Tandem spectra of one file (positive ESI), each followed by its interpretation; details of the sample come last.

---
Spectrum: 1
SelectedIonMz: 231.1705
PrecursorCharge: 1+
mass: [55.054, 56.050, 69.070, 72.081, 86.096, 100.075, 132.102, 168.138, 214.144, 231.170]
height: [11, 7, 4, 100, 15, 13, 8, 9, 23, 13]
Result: Likely formula C11H22N2O3 ([M+H]+, ion C11H23N2O3+). RT = 3.3 min.
Fragment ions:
- 55.054 = C4H7+ (loss of C7H16N2O3)
- 56.050 = C3H6N+ (loss of C8H17NO3)
- 72.081 = C4H10N+ (loss of C7H13NO3)
- 86.096 = C5H12N+ (loss of C6H11NO3)
- 100.075 = C5H10NO+ (loss of C6H13NO2)
- 132.102 = C6H14NO2+ (loss of C5H9NO)
- 168.138 = C10H18NO+ (loss of CH5NO2)
- 214.144 = C11H20NO3+ (loss of NH3)
- 231.170 = C11H23N2O3+ (precursor)
Ranked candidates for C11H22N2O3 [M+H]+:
- Valylleucine, CC(C)CC(NC(=O)C(N)C(C)C)C(=O)O (0.15)
- ValylIsoleucine, CCC(C)C(NC(=O)C(N)C(C)C)C(=O)O (0.09)
- not listed (0.76)

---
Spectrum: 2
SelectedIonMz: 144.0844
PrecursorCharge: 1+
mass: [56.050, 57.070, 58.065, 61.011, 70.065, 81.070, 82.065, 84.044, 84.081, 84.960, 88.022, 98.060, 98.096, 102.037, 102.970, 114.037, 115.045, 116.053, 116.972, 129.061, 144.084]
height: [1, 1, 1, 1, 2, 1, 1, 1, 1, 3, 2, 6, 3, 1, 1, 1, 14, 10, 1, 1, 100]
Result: Composition C7H14NS+; not identified further. RT = 3.3 min.
Fragment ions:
- 58.065 = C3H8N+ (loss of C4H6S)
- 70.065 = C4H8N+ (loss of C3H6S)
- 81.070 = C6H9+ (loss of CH5NS)
- 84.081 = C5H10N+ (loss of C2H4S)
- 88.022 = C3H6NS+ (loss of C4H8)
- 98.096 = C6H12N+ (loss of CH2S)
- 102.037 = C4H8NS+ (loss of C3H6)
- 114.037 = C5H8NS+ (loss of C2H6)
- 116.053 = C5H10NS+ (loss of C2H4)
- 144.084 = C7H14NS+ (precursor)
Ranked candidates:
- 2-sec-Butyl-4,5-dihydrothiazole, CCC(C)C1=NCCS1 as [M+H]+ (0.26)
- 3,3-diethyl-2H-1,3-thiazol-3-ium, CC[N+]1(CC)C=CSC1 as [M]+ (0.07)
- 3-ethyl-4,5-dimethyl-2H-1,3-thiazole, CCN1CSC(C)=C1C as [M+H]+ (0.07)
- CCC1=[N+](CC)CCS1 as [M]+ (in silico) (0.05)
- not listed (0.55)

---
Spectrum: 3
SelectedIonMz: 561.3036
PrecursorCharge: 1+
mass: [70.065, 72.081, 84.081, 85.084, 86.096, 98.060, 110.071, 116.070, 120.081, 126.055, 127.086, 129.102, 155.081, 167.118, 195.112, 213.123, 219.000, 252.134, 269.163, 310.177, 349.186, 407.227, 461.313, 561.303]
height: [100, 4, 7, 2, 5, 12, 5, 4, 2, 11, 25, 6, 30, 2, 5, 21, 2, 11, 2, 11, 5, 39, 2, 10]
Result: Likely formula C27H40N6O7 ([M+H]+, ion C27H41N6O7+). RT = 3.4 min.
Fragment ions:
- 70.065 = C4H8N+
- 72.081 = C4H10N+
- 84.081 = C5H10N+
- 86.096 = C5H12N+
- 98.060 = C5H8NO+
- 110.071 = C5H8N3+
- 126.055 = C6H8NO2+
- 127.086 = C6H11N2O+
- 129.102 = C6H13N2O+
- 155.081 = C7H11N2O2+
- 195.112 = C10H15N2O2+
- 213.123 = C10H17N2O3+
- 252.134 = C12H18N3O3+
- 310.177 = C15H24N3O4+
- 349.186 = C17H25N4O4+
- 407.227 = C20H31N4O5+ (loss of C7H10N2O2)
- 561.303 = C27H41N6O7+ (precursor)
Ranked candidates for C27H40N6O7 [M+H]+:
- NCC(=O)N1CCCC1C(=O)N1CCCC1C(=O)N1CCCC1C(=O)N1CCCC1C(=O)N1CCCC1C(=O)O (0.47)
- O=C(NCC(=O)N1CCCC1C(=O)N1CCCC1C(=O)N1CCCC1C(=O)N1CCCC1C(=O)O)C1CCCN1 (in silico) (0.03)
- not listed (0.50)

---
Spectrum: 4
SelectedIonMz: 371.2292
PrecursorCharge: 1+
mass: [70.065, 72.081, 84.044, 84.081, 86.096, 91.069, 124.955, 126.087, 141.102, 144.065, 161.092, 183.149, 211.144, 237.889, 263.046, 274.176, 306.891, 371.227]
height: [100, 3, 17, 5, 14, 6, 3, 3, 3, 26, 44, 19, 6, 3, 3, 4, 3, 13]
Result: Likely formula C17H30N4O5 ([M+H]+, ion C17H31N4O5+). RT = 3.4 min.
Fragment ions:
- 70.065 = C4H8N+
- 84.044 = C4H6NO+
- 84.081 = C5H10N+
- 86.096 = C5H12N+
- 144.065 = C6H10NO3+
- 161.092 = C6H13N2O3+
- 183.149 = C10H19N2O+ (loss of C7H12N2O4)
- 211.144 = C11H19N2O2+ (loss of C6H12N2O3)
- 274.176 = C12H24N3O4+ (loss of C5H7NO)
- 371.227 = C17H31N4O5+ (precursor)
Ranked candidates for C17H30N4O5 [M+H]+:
- CCC(C)C(NC(=O)C1CCCN1)C(=O)NC(CCC(N)=O)C(=O)OC (in silico) (0.17)
- COC(=O)C(CCC(N)=O)NC(=O)C(CC(C)C)NC(=O)C1CCCN1 (in silico) (0.05)
- not listed (0.78)

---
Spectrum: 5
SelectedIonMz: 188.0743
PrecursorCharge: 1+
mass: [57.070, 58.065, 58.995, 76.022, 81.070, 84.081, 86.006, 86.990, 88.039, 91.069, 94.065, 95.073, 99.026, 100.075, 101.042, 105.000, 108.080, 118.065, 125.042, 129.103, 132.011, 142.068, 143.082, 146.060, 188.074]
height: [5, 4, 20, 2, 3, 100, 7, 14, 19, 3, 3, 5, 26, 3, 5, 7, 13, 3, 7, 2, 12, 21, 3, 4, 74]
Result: Likely formula C8H13NO2S ([M+H]+, ion C8H14NO2S+). RT = 3.4 min.
Fragment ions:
- 57.070 = C4H9+ (loss of C4H5NO2S)
- 58.995 = C2H3S+ (loss of C6H11NO2)
- 84.081 = C5H10N+ (loss of C3H4O2S)
- 86.006 = C3H4NS+ (loss of C5H10O2)
- 86.990 = C3H3OS+ (loss of C5H11NO)
- 88.039 = C3H6NO2+ (loss of C5H8S)
- 99.026 = C5H7S+ (loss of C3H7NO2)
- 101.042 = C5H9S+ (loss of C3H5NO2)
- 105.000 = C3H5O2S+ (loss of C5H9N)
- 108.080 = C7H10N+ (loss of CH4O2S)
- 125.042 = C7H9S+ (loss of CH5NO2)
- 132.011 = C4H6NO2S+ (loss of C4H8)
- 142.068 = C7H12NS+ (loss of CH2O2)
- 188.074 = C8H14NO2S+ (precursor)

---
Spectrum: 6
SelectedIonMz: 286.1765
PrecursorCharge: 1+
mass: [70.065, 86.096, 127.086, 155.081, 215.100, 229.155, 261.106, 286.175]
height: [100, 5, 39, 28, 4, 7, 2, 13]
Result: Likely formula C13H23N3O4 ([M+H]+, ion C13H24N3O4+). RT = 3.4 min.
Fragment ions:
- 70.065 = C4H8N+
- 86.096 = C5H12N+
- 127.086 = C6H11N2O+ (loss of C7H13NO3)
- 155.081 = C7H11N2O2+ (loss of C6H13NO2)
- 229.155 = C11H21N2O3+ (loss of C2H3NO)
- 286.175 = C13H24N3O4+ (precursor)
Ranked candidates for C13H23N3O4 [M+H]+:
- Gly-Pro-Ile, CCC(C)C(NC(=O)C1CCCN1C(=O)CN)C(=O)O (0.16)
- Gly-Pro-Leu, CC(C)CC(NC(=O)C1CCCN1C(=O)CN)C(=O)O (0.10)
- not listed (0.74)

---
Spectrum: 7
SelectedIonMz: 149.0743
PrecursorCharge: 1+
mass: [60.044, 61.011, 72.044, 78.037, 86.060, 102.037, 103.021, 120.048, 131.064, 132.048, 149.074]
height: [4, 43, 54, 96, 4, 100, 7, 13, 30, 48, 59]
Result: Composition C5H13N2OS+; not identified further. RT = 3.5 min.
Fragment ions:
- 61.011 = C2H5S+ (loss of C3H8N2O)
- 72.044 = C3H6NO+ (loss of C2H7NS)
- 78.037 = C2H8NS+ (loss of C3H5NO)
- 102.037 = C4H8NS+ (loss of CH5NO)
- 103.021 = C4H7OS+ (loss of CH6N2)
- 120.048 = C4H10NOS+ (loss of CH3N)
- 131.064 = C5H11N2S+ (loss of H2O)
- 132.048 = C5H10NOS+ (loss of NH3)
- 149.074 = C5H13N2OS+ (precursor)

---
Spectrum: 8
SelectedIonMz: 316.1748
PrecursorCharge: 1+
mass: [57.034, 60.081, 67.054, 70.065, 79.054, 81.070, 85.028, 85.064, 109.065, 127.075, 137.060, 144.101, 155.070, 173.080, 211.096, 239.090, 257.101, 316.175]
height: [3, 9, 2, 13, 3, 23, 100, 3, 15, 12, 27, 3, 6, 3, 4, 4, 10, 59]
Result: [M+H]+ of CAR 8:2;O2, C15H25NO6 (rule-based lipid annotation). Only the carbons, unsaturation and extra oxygens of the chain are known. RT = 3.5 min.
Fragment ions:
- 60.081 = C3H10N+
- 70.065 = C4H8N+
- 81.070 = C6H9+
- 85.028 = C4H5O2+
- 109.065 = C7H9O+
- 127.075 = C7H11O2+ (loss of C8H15NO4)
- 137.060 = C8H9O2+ (loss of C7H17NO4)
- 155.070 = C8H11O3+ (loss of C7H15NO3)
- 239.090 = C12H15O5+ (loss of C3H11NO)
- 257.101 = C12H17O6+ (loss of C3H9N)
- 316.175 = C15H26NO6+ (precursor)

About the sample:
Source: Mus musculus
Acquired on: Q Exactive
Material: kidney
Extract: 70% methanol
Genotype: Baat knockout
Study: BAAT knockout mouse metabolome
